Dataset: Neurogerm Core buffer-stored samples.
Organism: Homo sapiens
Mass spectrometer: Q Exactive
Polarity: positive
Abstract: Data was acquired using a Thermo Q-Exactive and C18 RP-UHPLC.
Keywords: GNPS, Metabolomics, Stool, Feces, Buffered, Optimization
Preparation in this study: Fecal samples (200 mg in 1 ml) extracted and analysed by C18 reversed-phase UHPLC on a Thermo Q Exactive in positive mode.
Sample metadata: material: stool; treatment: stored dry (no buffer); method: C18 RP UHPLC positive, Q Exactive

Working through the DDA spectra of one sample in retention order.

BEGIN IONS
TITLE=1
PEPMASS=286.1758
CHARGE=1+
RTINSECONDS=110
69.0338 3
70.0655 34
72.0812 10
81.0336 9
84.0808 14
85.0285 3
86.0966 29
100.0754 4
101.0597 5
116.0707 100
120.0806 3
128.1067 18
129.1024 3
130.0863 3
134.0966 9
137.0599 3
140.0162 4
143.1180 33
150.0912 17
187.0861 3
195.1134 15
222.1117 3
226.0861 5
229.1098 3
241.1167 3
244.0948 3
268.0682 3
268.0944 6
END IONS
Likely formula C13H23N3O4 ([M+H]+, ion C13H24N3O4+). Likely class: Carboxylic acids and derivatives.
Chance of each structure for C13H23N3O4 [M+H]+: Gly-Ile-Pro, CCC(C)C(NC(=O)CN)C(=O)N1CCCC1C(=O)O (33%) | CC(C)CC(N)C(=O)NCC(=O)N1CCCC1C(=O)O (4%) | Gly-Leu-Pro, CC(C)CC(NC(=O)CN)C(=O)N1CCCC1C(=O)O (4%) | none of these (59%)

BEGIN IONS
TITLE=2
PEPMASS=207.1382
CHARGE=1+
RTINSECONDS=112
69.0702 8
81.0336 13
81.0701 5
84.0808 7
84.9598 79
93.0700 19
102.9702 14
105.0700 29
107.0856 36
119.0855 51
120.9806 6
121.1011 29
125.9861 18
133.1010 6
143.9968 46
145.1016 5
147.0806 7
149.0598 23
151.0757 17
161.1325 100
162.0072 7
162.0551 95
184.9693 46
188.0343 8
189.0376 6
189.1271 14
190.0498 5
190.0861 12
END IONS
Composition C13H19O2+; not identified further.
Chance of each structure for C13H18O2 [M+H]+: 1,12-dimethyl-10-oxatricyclo[7.2.1.02,7]dodec-7-en-11-one, CC1C2C=C3CCCCC3C1(C)C(=O)O2 (10%) | C=C1C(=O)OC2(C)CC3C(CC12)C3(C)C (5%) | Arteannuin a, CC1=CCC2C(C)CCC3C(=O)OC1C32 (3%) | none of these (82%)

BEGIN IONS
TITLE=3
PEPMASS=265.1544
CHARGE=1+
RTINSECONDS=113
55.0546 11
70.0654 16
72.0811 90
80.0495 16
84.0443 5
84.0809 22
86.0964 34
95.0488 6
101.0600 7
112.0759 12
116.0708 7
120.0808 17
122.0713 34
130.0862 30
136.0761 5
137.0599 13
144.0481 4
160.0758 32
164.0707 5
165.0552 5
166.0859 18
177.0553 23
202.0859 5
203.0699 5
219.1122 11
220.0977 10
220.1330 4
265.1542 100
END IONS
Likely formula C14H20N2O3 ([M+H]+, ion C14H21N2O3+).
Chance of each structure for C14H20N2O3 [M+H]+: Valylphenylalanine, CC(C)C(N)C(=O)NC(Cc1ccccc1)C(=O)O (16%) | none of these (84%)

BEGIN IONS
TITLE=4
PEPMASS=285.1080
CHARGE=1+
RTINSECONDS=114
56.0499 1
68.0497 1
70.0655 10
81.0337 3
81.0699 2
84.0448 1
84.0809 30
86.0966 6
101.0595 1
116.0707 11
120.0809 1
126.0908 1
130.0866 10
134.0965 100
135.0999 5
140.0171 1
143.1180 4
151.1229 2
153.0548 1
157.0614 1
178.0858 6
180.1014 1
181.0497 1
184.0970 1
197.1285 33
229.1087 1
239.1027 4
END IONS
Best formula C12H16N2O6 as [M+H]+; not identified further.

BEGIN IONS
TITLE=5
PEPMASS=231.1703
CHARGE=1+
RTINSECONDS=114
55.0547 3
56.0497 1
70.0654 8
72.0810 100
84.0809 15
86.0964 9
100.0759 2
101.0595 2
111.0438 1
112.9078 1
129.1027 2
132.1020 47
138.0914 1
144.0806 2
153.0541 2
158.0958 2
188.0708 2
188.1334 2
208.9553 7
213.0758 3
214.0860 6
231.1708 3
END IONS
Likely formula C11H22N2O3 ([M+H]+, ion C11H23N2O3+). Likely class: Carboxylic acids and derivatives.
Chance of each structure for C11H22N2O3 [M+H]+: Valylleucine, CC(C)CC(NC(=O)C(N)C(C)C)C(=O)O (8%) | ValylIsoleucine, CCC(C)C(NC(=O)C(N)C(C)C)C(=O)O (5%) | none of these (87%)

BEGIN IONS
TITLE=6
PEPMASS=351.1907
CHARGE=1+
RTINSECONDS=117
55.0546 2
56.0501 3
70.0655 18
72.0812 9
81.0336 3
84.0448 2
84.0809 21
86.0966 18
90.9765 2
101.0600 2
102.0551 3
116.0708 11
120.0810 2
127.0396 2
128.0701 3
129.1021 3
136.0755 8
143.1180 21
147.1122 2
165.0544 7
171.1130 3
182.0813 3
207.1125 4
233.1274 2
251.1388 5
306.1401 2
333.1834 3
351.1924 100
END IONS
Ion formula probably C18H27N2O5+.

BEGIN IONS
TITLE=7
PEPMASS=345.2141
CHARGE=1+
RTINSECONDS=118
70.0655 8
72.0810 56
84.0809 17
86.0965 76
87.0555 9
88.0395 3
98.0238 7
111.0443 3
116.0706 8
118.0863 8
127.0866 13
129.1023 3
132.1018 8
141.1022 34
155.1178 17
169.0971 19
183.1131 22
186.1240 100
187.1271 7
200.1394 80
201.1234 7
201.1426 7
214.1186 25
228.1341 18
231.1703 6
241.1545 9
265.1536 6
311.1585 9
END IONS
Likely formula C15H28N4O5 ([M+H]+, ion C15H29N4O5+).

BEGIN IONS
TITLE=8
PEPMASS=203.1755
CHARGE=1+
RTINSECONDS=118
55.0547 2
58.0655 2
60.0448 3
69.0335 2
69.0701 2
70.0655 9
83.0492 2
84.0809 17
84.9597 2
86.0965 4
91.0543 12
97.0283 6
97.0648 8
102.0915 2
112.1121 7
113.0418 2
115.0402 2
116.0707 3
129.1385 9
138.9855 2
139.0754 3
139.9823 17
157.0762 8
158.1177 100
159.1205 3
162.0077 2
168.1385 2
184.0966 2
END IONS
Composition C10H23N2O2+; not identified further.

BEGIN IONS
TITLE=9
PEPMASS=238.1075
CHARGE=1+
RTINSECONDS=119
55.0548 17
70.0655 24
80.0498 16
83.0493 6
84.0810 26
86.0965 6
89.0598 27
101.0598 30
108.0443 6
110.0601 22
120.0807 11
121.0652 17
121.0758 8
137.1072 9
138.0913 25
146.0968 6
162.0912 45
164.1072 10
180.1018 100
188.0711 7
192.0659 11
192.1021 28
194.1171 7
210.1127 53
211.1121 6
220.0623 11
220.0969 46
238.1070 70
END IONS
Composition C12H16NO4+; not identified further.

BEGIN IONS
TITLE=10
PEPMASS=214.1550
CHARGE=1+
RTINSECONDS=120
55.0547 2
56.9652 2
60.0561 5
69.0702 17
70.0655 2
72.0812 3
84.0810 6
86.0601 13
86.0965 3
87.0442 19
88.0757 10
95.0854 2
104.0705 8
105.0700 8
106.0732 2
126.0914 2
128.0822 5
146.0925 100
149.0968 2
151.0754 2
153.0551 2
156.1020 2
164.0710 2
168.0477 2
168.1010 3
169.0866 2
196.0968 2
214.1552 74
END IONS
Likely formula C10H19N3O2 ([M+H]+, ion C10H20N3O2+).
Chance of each structure for C10H19N3O2 [M+H]+: CC(C)=CCNC(N)=NCCCC(=O)O (21%) | N-(3-carboxypropyl)-N-(3-methyl-2-butenyl) guanidine, CC(C)=CCN(CCCC(=O)O)C(=N)N (10%) | CC(C)=CCOC(=O)CCCN=C(N)N (in silico) (6%) | none of these (63%)

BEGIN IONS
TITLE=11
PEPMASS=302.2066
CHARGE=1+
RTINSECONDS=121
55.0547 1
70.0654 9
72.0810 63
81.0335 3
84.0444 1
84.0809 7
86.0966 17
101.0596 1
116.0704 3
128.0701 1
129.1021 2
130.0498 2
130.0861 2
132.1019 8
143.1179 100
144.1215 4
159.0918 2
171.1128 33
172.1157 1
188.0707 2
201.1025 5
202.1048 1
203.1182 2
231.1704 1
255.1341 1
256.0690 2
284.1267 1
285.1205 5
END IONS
Likely formula C14H27N3O4 ([M+H]+, ion C14H28N3O4+).
Chance of each structure for C14H27N3O4 [M+H]+: Ala-Val-Ile, CCC(C)C(NC(=O)C(NC(=O)C(C)N)C(C)C)C(=O)O (17%) | Ala-Val-Leu, CC(C)CC(NC(=O)C(NC(=O)C(C)N)C(C)C)C(=O)O (12%) | none of these (71%)

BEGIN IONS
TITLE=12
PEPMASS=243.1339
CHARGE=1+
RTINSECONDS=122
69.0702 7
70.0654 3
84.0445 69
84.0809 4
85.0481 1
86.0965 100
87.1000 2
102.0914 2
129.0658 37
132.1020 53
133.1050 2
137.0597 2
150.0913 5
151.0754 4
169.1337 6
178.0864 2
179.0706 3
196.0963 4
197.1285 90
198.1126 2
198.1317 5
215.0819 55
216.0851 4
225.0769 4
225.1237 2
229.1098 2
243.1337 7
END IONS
Composition C11H19N2O4+; not identified further. Likely class: Carboxylic acids and derivatives.

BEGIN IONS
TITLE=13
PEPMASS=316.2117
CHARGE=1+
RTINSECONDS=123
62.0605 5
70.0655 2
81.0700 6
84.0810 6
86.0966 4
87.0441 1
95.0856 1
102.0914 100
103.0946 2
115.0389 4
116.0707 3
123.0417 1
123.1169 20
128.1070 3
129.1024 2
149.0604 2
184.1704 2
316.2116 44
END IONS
Likely formula C16H29NO5 ([M+H]+, ion C16H30NO5+). Likely class: Fatty Acyls.
Chance of each structure for C16H29NO5 [M+H]+: COC(=O)CCC(=O)OCCN1C(C)(C)CC(O)CC1(C)C (11%) | CC1(C)CC(OC(=O)CCCC(=O)O)CC(C)(C)N1CCO (in silico) (3%) | COC(=O)CCC(=O)OC1CC(C)(C)N(CCO)C(C)(C)C1 (in silico) (3%) | none of these (83%)

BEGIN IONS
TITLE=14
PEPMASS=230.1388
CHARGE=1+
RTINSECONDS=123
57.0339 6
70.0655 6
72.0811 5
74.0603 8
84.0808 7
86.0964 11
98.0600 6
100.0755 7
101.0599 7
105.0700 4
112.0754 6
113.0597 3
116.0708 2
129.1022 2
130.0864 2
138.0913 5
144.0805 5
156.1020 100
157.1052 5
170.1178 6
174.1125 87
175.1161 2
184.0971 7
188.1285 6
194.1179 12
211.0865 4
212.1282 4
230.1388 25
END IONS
Likely formula C11H19NO4 ([M+H]+, ion C11H20NO4+).

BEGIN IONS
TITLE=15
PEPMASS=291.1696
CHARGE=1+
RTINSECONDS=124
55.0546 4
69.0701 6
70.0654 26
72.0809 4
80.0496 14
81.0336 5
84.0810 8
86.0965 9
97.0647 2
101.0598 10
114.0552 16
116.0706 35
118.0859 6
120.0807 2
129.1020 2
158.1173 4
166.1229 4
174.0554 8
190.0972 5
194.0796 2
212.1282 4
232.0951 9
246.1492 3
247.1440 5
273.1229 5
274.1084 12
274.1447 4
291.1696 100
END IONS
Likely formula C16H23N2O3 ([M]+, ion C16H23N2O3+). Likely class: Carboxylic acids and derivatives.
Chance of each structure for C16H23N2O3 [M]+: O=C(O)C1CCCN1C(=O)CCCCC[n+]1ccccc1 (in silico) (22%) | none of these (78%)

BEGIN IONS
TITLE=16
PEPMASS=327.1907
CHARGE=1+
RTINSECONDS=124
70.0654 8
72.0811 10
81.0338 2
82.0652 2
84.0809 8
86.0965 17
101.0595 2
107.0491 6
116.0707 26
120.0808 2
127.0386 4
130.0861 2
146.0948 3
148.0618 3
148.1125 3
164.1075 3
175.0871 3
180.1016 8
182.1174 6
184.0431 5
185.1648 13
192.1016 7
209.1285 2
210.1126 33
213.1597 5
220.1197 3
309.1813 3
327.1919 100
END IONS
Ion formula probably C16H27N2O5+.

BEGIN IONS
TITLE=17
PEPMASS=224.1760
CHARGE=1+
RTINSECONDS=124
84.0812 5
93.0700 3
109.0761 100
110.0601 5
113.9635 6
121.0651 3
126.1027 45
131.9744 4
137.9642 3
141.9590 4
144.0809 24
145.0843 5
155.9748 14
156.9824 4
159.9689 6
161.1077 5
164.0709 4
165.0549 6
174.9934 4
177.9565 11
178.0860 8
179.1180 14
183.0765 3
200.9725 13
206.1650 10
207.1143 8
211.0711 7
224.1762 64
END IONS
Likely formula C12H21N3O ([M+H]+, ion C12H22N3O+).

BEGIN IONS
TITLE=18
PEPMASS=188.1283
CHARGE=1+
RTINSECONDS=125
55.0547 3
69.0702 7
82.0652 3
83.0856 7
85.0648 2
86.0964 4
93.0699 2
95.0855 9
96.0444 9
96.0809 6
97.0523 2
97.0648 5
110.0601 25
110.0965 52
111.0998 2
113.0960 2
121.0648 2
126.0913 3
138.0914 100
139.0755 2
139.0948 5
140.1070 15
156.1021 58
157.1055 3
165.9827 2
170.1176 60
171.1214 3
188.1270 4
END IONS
Likely formula C9H17NO3 ([M+H]+, ion C9H18NO3+).

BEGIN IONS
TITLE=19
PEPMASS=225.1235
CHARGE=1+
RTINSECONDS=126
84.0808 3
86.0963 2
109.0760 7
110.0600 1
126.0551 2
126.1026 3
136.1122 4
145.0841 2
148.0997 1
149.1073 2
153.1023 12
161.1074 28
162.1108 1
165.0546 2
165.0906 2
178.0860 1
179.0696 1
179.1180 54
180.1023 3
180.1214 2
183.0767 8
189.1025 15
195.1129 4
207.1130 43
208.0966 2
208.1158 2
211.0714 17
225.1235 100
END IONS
Composition C11H17N2O3+; not identified further.

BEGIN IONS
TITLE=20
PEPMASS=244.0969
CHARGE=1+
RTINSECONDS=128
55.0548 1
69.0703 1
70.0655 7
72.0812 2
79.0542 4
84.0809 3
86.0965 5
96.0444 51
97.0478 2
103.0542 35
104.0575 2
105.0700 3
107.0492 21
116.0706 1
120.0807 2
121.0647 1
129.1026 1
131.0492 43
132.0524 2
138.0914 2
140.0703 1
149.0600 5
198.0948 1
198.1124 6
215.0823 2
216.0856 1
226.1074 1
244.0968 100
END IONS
Composition C14H14NO3+; not identified further.
Chance of each structure for C14H14NO3 [M]+: 2-(3-hydroxypyridin-1-ium-1-yl)-3-phenylpropanoate, O=C(O)C(Cc1ccccc1)[n+]1cccc(O)c1 (30%) | none of these (70%)
